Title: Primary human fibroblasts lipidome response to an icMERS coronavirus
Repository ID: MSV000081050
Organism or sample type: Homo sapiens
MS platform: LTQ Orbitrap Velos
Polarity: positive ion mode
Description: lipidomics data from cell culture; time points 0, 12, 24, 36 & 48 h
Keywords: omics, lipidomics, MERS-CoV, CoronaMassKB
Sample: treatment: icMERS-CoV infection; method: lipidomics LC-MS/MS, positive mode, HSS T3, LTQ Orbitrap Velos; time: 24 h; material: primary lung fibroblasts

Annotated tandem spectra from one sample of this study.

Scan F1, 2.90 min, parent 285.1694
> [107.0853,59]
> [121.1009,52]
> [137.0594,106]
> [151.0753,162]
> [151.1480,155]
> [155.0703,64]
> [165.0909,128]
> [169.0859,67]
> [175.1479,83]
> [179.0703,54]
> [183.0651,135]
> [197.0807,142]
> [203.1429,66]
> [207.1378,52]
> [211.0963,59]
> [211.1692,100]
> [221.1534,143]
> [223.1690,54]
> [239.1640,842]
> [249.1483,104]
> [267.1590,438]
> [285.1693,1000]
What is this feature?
Composition C15H25O5+; not identified further. Estimated probability 1.00.
Assigned peaks: 107.0853: C8H11+ loss of C7H14O5 | 121.1009: C9H13+ loss of C6H12O5 | 137.0594: C8H9O2+ loss of C7H16O3 | 151.0753: C9H11O2+ loss of C6H14O3 | 151.1480: C11H19+ loss of C4H6O5 | 155.0703: C8H11O3+ loss of C7H14O2 | 165.0909: C10H13O2+ loss of C5H12O3 | 169.0859: C9H13O3+ loss of C6H12O2 | 175.1479: C13H19+ loss of C2H6O5 | 183.0651: C9H11O4+ loss of C6H14O | 197.0807: C10H13O4+ loss of C5H12O | 203.1429: C14H19O+ loss of CH6O4 | 207.1378: C13H19O2+ loss of C2H6O3 | 211.0963: C11H15O4+ loss of C4H10O | 211.1692: C13H23O2+ loss of C2H2O3 | 221.1534: C14H21O2+ loss of CH2O2 + H2O | 223.1690: C14H23O2+ loss of CH2O3 | 239.1640: C14H23O3+ loss of CH2O2 | 249.1483: C15H21O3+ loss of 2 H2O | 267.1590: C15H23O4+ loss of H2O | 285.1693: C15H25O5+ precursor

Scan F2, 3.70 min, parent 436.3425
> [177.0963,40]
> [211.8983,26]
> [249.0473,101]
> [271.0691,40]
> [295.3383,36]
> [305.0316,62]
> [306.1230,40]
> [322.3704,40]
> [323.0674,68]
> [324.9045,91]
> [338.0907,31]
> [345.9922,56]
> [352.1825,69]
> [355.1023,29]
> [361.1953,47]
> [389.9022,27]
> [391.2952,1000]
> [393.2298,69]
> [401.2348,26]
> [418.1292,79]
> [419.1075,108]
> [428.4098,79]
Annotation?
Unknown.

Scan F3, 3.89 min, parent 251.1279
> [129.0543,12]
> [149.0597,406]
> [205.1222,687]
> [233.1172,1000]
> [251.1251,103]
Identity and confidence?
C14H19O4+; most likely C14H18O4 as [M+H]+. No structure assigned. Likely class: Organooxygen compounds. Estimated probability 1.00.
Chance of each structure for C14H18O4 [M+H]+: 5-(4-ethoxyphenyl)-3-methyl-5-oxopentanoic acid, CCOc1ccc(C(=O)CC(C)CC(=O)O)cc1: 22% | 6-(4-ethoxyphenyl)-6-oxohexanoic acid, CCOc1ccc(C(=O)CCCCC(=O)O)cc1: 17% | not listed: 61%
Assigned peaks: 149.0597: C9H9O2+ loss of C5H10O2 | 205.1222: C13H17O2+ loss of CH2O2 | 233.1172: C14H17O3+ loss of H2O | 251.1251: C14H19O4+ precursor
